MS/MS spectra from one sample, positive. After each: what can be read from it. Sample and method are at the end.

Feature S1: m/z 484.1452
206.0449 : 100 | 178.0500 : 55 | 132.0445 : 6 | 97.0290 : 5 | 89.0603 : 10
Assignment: Ion formula C21H26NO12+; adduct and structure open. CE 27.5.
Assigned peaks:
- 89.0603: C4H9O2+
- 97.0290: C5H5O2+
- 132.0445: C8H6NO+
- 178.0500: C9H8NO3+
- 206.0449: C10H8NO4+

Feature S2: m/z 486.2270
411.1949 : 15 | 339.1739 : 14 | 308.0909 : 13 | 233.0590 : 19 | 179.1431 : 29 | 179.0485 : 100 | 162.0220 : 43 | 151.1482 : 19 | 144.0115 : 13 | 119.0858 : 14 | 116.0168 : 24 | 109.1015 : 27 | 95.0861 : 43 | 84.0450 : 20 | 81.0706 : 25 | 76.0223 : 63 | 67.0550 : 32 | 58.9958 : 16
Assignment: Ion C22H36N3O7S+, likely [M+H]+ of C22H35N3O7S; structure open. Class: Carboxylic acids and derivatives. CE 27.5.
Candidates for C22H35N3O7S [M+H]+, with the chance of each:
- CCCCCCCC=CC=CC(=O)NC(CCC(=O)NC(CS)C(=O)NCC(=O)O)C(=O)O (in silico) (0.11)
- CCCCCC=CC=CC(CC=O)SCC(NC(=O)CCC(N)C(=O)O)C(=O)NCC(=O)O (in silico) (0.03)
- none of these (0.86)
Assigned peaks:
- 58.9958: C2H3S+
- 67.0550: C5H7+
- 76.0223: C2H6NS+
- 81.0706: C6H9+
- 84.0450: C4H6NO+
- 95.0861: C7H11+
- 109.1015: C8H13+
- 116.0168: C4H6NOS+
- 119.0858: C9H11+
- 144.0115: C5H6NO2S+
- 151.1482: C11H19+
- 162.0220: C5H8NO3S+
- 179.1431: C12H19O+
- 308.0909: C10H18N3O6S+
- 339.1739: C17H27N2O3S+
- 411.1949: C20H31N2O5S+ (loss of C2H5NO2)

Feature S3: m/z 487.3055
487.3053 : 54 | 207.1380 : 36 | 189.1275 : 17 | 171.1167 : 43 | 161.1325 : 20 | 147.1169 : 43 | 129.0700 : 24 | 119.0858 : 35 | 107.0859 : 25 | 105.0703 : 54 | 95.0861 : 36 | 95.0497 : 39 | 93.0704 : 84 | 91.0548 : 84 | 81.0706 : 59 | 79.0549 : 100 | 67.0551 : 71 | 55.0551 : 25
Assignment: Ion formula C29H43O6+; adduct and structure open. CE 27.5.
Assigned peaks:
- 55.0551: C4H7+
- 67.0551: C5H7+
- 79.0549: C6H7+
- 81.0706: C6H9+
- 91.0548: C7H7+
- 93.0704: C7H9+
- 95.0497: C6H7O+
- 95.0861: C7H11+
- 105.0703: C8H9+
- 107.0859: C8H11+
- 119.0858: C9H11+
- 129.0700: C10H9+
- 147.1169: C11H15+
- 161.1325: C12H17+
- 171.1167: C13H15+
- 189.1275: C13H17O+
- 207.1380: C13H19O2+
- 487.3053: C29H43O6+ precursor

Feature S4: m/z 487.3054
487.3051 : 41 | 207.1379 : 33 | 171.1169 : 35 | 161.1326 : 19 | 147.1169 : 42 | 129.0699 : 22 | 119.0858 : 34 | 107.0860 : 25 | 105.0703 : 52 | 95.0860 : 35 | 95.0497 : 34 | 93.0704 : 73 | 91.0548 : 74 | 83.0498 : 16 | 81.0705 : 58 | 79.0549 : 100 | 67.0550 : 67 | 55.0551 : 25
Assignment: Ion formula C29H43O6+; adduct and structure open. CE 27.5.
Assigned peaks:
- 55.0551: C4H7+
- 67.0550: C5H7+
- 79.0549: C6H7+
- 81.0705: C6H9+
- 83.0498: C5H7O+
- 91.0548: C7H7+
- 93.0704: C7H9+
- 95.0497: C6H7O+
- 95.0860: C7H11+
- 105.0703: C8H9+
- 107.0860: C8H11+
- 119.0858: C9H11+
- 129.0699: C10H9+
- 147.1169: C11H15+
- 161.1326: C12H17+
- 171.1169: C13H15+
- 207.1379: C13H19O2+
- 487.3051: C29H43O6+ precursor

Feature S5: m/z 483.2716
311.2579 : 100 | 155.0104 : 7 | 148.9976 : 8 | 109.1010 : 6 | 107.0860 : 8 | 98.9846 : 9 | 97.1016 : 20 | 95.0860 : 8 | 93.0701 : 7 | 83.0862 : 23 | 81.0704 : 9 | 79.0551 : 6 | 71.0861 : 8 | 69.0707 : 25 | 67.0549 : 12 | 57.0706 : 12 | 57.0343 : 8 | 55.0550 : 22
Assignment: Ion C22H44O9P+, likely [M+H]+ of C22H43O9P; structure open. Class: Glycerophospholipids. CE 27.5.
Assigned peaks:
- 55.0550: C4H7+
- 57.0343: C3H5O+
- 57.0706: C4H9+
- 67.0549: C5H7+
- 69.0707: C5H9+
- 71.0861: C5H11+
- 79.0551: C6H7+
- 81.0704: C6H9+
- 83.0862: C6H11+
- 93.0701: C7H9+
- 95.0860: C7H11+
- 97.1016: C7H13+
- 98.9846: H4O4P+
- 107.0860: C8H11+
- 109.1010: C8H13+
- 155.0104: C3H8O5P+
- 311.2579: C19H35O3+

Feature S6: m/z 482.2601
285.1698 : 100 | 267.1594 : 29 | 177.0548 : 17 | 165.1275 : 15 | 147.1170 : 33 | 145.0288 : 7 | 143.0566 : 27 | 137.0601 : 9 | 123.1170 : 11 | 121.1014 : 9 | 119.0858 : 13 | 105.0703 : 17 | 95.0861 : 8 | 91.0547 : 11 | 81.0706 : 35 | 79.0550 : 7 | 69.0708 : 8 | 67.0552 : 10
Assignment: Ion C21H40NO11+, likely [M+NH4]+ of C21H36O11; structure open. CE 27.5.
Assigned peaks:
- 67.0552: C5H7+
- 69.0708: C5H9+
- 79.0550: C6H7+
- 81.0706: C6H9+
- 91.0547: C7H7+
- 95.0861: C7H11+
- 105.0703: C8H9+
- 119.0858: C9H11+
- 121.1014: C9H13+
- 123.1170: C9H15+
- 137.0601: C8H9O2+
- 145.0288: C9H5O2+
- 147.1170: C11H15+
- 165.1275: C11H17O+
- 177.0548: C10H9O3+
- 285.1698: C15H25O5+

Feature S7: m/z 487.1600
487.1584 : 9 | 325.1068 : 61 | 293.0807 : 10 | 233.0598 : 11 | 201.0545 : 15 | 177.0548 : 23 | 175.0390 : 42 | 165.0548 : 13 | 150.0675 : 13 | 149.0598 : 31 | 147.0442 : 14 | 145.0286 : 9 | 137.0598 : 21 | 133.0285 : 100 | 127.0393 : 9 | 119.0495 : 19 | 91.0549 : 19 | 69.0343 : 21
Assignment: Best ion formula, uncertain: C25H27O10+. CE 27.5.
Assigned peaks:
- 69.0343: C4H5O+
- 91.0549: C7H7+
- 119.0495: C8H7O+
- 127.0393: C6H7O3+
- 133.0285: C8H5O2+
- 137.0598: C8H9O2+
- 145.0286: C9H5O2+
- 147.0442: C9H7O2+
- 149.0598: C9H9O2+
- 150.0675: C9H10O2+•
- 165.0548: C9H9O3+
- 175.0390: C10H7O3+
- 177.0548: C10H9O3+
- 201.0545: C12H9O3+
- 233.0598: C16H9O2+
- 293.0807: C18H13O4+
- 325.1068: C19H17O5+
- 487.1584: C25H27O10+ precursor

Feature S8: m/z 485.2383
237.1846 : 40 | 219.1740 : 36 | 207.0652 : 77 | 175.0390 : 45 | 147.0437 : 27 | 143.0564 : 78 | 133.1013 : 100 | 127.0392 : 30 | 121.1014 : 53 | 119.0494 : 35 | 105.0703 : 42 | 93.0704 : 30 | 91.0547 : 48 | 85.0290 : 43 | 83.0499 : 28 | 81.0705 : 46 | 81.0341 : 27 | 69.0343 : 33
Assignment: Ion formula C24H37O10+; adduct and structure open. CE 27.5.
Assigned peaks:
- 69.0343: C4H5O+
- 81.0341: C5H5O+
- 81.0705: C6H9+
- 83.0499: C5H7O+
- 85.0290: C4H5O2+
- 91.0547: C7H7+
- 93.0704: C7H9+
- 105.0703: C8H9+
- 119.0494: C8H7O+
- 121.1014: C9H13+
- 127.0392: C6H7O3+
- 133.1013: C10H13+
- 147.0437: C9H7O2+
- 175.0390: C10H7O3+
- 207.0652: C11H11O4+
- 219.1740: C15H23O+
- 237.1846: C15H25O2+

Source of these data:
Species named by the depositors: Wisteria sinensis
Mass spectrometer: Q Exactive
Data set: Reference metabolome of Wisteria sinensis, several tissues, redundant spectra removed
